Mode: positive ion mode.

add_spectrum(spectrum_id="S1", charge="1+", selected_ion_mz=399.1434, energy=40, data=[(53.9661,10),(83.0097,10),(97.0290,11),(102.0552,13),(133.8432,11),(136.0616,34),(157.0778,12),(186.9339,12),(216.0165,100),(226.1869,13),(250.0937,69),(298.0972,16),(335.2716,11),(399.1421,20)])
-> [M]+ of C15H23N6O5S: S-adenosyl-L-methionine, C[S+](CCC(N)C(=O)O)CC1OC(n2cnc3c(N)ncnc32)C(O)C1O, or an isomer much like it. Likely class: 5'-deoxyribonucleosides. Confidence 1.00. tR 721 s.
Peak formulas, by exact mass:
97.0290 C5H5O2+
102.0552 C4H8NO2+
250.0937 C10H12N5O3+
298.0972 C11H16N5O3S+
399.1421 precursor
Candidates, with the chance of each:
S-adenosyl-L-methionine, C[S+](CCC(N)C(=O)O)CC1OC(n2cnc3c(N)ncnc32)C(O)C1O as [M]+, p=34%
C[S+](CCC(N)C(=O)O)CC1OC(n2cnc3c(N)ncnc32)C([O-])C1O as [M+H]+, p=3%
something else, p=63%

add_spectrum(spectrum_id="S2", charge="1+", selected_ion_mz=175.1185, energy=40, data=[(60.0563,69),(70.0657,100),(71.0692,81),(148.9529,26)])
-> Ion C6H15N4O2+, likely [M+H]+ of C6H14N4O2; structure open. Confidence 0.90. tR 1188 s.
Peak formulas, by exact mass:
70.0657 C4H8N+
Candidates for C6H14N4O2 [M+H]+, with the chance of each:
Arginine, NC(N)=NCCCC(N)C(=O)O, p=44%
something else, p=56%

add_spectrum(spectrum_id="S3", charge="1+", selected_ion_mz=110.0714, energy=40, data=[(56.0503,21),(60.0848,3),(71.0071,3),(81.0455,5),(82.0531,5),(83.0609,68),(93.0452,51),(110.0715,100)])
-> Ion C5H8N3+, likely [M+H]+ of C5H7N3; structure open. Confidence 0.91. tR 655 s.
Peak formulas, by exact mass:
56.0503 C3H6N+ (loss of C2H2N2)
81.0455 C4H5N2+ (loss of CH3N)
83.0609 C4H7N2+ (loss of HCN)
93.0452 C5H5N2+ (loss of NH3)
110.0715 precursor
Candidates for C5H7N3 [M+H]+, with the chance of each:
2-(1H-imidazol-5-yl)ethenamine, NC=Cc1cnc[nH]1, p=6%
3,4-diaminopyridine, N=c1cc[nH]cc1N, p=4%
something else, p=90%

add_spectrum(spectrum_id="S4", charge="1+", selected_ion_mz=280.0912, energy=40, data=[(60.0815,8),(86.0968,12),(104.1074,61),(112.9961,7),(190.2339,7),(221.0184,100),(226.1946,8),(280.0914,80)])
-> Glycero-3-phosphocholine, C[N+](C)(C)CCOP(=O)([O-])OCC(O)CO; C8H20NO6P, [M+Na]+. No standard was run. Confidence 0.97. tR 638 s.
Peak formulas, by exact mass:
60.0815 C3H10N+ protonated trimethylamine
86.0968 C5H12N+
104.1074 C5H14NO+ choline
221.0184 C5H11NaO6P+ from *CCOP(=O)([O-])OCC(O)CO
280.0914 precursor
Candidates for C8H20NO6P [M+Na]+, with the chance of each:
Glycero-3-phosphocholine, C[N+](C)(C)CCOP(=O)([O-])OCC(O)CO, p=97%
something else, p=3%

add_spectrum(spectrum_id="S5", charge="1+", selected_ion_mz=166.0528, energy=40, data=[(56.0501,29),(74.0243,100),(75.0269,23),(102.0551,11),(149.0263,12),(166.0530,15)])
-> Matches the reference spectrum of Methionine sulfoxide. Formula C5H11NO3S, ion [M+H]+, structure CS(=O)CCC(N)C(=O)O. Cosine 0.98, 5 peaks. tR 588 s.
Peak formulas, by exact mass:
56.0501 C3H6N+
74.0243 C2H4NO2+ (loss of C3H8OS)
102.0551 C4H8NO2+ from *CCC(N)C(=O)O
149.0263 C5H9O3S+ (loss of NH3)
166.0530 precursor

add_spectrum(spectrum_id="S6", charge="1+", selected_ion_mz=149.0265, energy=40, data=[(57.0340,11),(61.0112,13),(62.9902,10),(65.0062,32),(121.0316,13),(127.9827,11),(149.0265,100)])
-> Composition C5H9O3S+; not identified further. Confidence 0.99. tR 586 s.
Peak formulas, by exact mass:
57.0340 C3H5O+ (loss of C2H4O2S)
61.0112 C2H5S+ (loss of C3H4O3)
62.9902 CH3OS+ (loss of C4H6O2)
65.0062 CH5OS+ (loss of C4H4O2)
121.0316 C4H9O2S+ (loss of CO)
149.0265 precursor

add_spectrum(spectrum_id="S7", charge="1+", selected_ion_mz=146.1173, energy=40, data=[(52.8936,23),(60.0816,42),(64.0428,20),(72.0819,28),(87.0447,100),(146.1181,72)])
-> Composition C7H16NO2+; not identified further. Confidence 1.00. tR 573 s.
Peak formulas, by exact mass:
60.0816 C3H10N+ (loss of C4H6O2)
72.0819 C4H10N+ (loss of C3H6O2)
87.0447 C4H7O2+ (loss of C3H9N)
146.1181 precursor

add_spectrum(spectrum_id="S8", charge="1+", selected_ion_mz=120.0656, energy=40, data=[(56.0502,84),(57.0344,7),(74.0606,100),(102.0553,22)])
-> Ion C4H10NO3+, likely [M+H]+ of C4H9NO3; structure open. Confidence 1.00. tR 633 s.
Peak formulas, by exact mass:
56.0502 C3H6N+ (loss of CH2O2 + H2O)
57.0344 C3H5O+ (loss of CH5NO2)
74.0606 C3H8NO+ (loss of CH2O2)
102.0553 C4H8NO2+ (loss of H2O)
Candidates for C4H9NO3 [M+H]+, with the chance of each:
threonine, CC(O)C(N)C(=O)O, p=16%
something else, p=84%

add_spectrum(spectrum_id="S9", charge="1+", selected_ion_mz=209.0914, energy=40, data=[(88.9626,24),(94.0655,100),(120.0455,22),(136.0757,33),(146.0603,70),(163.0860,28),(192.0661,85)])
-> Kynurenine, C10H12N2O3, [M+H]+, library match (level 2). SMILES Nc1ccccc1C(=O)CC(N)C(=O)O. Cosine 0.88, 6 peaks. tR 437 s.
Peak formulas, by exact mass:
94.0655 C6H8N+ from *c1ccccc1N
120.0455 C7H6NO+ from *C(=O)c1ccccc1N
136.0757 C8H10NO+ from *CC(=O)c1ccccc1N
146.0603 C9H8NO+ (loss of CH5NO2)
192.0661 C10H10NO3+ (loss of NH3)

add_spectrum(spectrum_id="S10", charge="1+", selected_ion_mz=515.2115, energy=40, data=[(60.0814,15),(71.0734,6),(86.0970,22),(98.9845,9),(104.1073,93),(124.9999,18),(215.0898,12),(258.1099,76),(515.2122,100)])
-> Composition C16H41N2O12P2+; not identified further. Likely class: Glycerophospholipids. Confidence 0.96. tR 641 s.
Peak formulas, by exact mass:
60.0814 C3H10N+
86.0970 C5H12N+
98.9845 H4O4P+
104.1073 C5H14NO+
124.9999 C2H6O4P+
258.1099 C12H18O6+•
515.2122 precursor

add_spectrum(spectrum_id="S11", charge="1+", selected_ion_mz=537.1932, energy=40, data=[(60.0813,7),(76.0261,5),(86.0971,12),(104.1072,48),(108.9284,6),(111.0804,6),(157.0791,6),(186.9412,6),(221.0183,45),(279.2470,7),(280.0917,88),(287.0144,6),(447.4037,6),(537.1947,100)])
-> Composition C16H40N2NaO12P2+; not identified further. Confidence 0.97. tR 641 s.
Peak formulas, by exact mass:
60.0813 C3H10N+
86.0971 C5H12N+
104.1072 C5H14NO+
111.0804 C7H11O+
537.1947 precursor

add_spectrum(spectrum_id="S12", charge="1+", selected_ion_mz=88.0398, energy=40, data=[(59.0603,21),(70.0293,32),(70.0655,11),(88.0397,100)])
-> Composition C3H6NO2+; not identified further. Confidence 0.92. tR 712 s.
Peak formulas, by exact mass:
70.0293 C3H4NO+ (loss of H2O)
88.0397 precursor

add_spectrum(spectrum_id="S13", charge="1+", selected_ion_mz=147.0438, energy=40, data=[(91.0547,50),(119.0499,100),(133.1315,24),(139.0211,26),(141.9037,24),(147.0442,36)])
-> Composition C9H7O2+; not identified further. Confidence 0.94. tR 564 s.
Peak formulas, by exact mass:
91.0547 C7H7+ (loss of C2O2)
119.0499 C8H7O+ (loss of CO)
147.0442 precursor

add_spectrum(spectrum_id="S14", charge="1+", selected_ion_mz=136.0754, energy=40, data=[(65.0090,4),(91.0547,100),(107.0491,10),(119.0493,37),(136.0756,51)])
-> Composition C8H10NO+; not identified further. Confidence 1.00. tR 552 s.
Peak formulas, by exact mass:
91.0547 C7H7+ (loss of CH3NO)
107.0491 C7H7O+ (loss of CH3N)
119.0493 C8H7O+ (loss of NH3)
136.0756 precursor

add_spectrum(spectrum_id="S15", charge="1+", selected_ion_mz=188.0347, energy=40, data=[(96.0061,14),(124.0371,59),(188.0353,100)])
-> Methionine sulfoxide, C[S+]([O-])CCC(N)C(=O)O; C5H11NO3S, [M+Na]+. No standard was run. Confidence 0.93. tR 589 s.
Peak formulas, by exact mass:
96.0061 C2H3NNaO2+ (loss of C3H8OS)
124.0371 C4H7NNaO2+ (loss of CH4OS)
188.0353 precursor
Candidates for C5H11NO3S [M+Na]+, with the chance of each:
Methionine sulfoxide, C[S+]([O-])CCC(N)C(=O)O, p=93%
something else, p=7%

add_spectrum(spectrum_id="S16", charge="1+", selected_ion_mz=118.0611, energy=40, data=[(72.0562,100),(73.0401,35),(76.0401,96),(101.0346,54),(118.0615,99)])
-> Ion C3H8N3O2+, likely [M+H]+ of C3H7N3O2; structure open. Likely class: Carboxylic acids and derivatives. Confidence 0.99. tR 703 s.
Peak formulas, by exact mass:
73.0401 C2H5N2O+ (loss of CH3NO)
76.0401 C2H6NO2+ (loss of CH2N2)
101.0346 C3H5N2O2+ (loss of NH3)
118.0615 precursor

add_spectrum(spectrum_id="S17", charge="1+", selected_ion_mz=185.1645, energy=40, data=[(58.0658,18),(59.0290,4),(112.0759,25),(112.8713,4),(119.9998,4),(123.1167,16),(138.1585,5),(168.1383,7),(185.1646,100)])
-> Composition C10H21N2O+; not identified further. Confidence 1.00. tR 612 s.
Peak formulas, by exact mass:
58.0658 C3H8N+
112.0759 C6H10NO+ (loss of C4H11N)
123.1167 C9H15+ (loss of CH6N2O)
168.1383 C10H18NO+ (loss of NH3)
185.1646 precursor

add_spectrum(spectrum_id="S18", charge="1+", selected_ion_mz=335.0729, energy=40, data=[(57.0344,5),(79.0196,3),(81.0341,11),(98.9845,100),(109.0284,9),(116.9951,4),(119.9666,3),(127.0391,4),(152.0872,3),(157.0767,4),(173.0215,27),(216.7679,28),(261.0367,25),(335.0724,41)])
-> Ion C9H20O11P+, likely [M+H]+ of C9H19O11P; structure open. Confidence 0.97. tR 753 s.
Peak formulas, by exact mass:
57.0344 C3H5O+
81.0341 C5H5O+
98.9845 H4O4P+
109.0284 C6H5O2+
127.0391 C6H7O3+
173.0215 C3H10O6P+
335.0724 precursor
Candidates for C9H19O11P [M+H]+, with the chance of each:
Glycerylphosphoinositol, O=P(O)(OCC(O)CO)OC1C(O)C(O)C(O)C(O)C1O, p=39%
O=P(O)(OCC(O)CO)OC1OC(CO)C(O)C(O)C1O, p=4%
O=P(O)(OC(CO)CO)OC1C(O)C(O)C(O)C(O)C1O (in silico), p=3%
something else, p=54%

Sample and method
Acquired on: Thermo Q Exactive Orbitrap
Sample: run type: medium control; material: DMEM with 10% fetal bovine serum; chromatography: HILIC; SeQuant ZIC-pHILIC 5um polymer, 150x2.1mm; group: VEH
Dataset: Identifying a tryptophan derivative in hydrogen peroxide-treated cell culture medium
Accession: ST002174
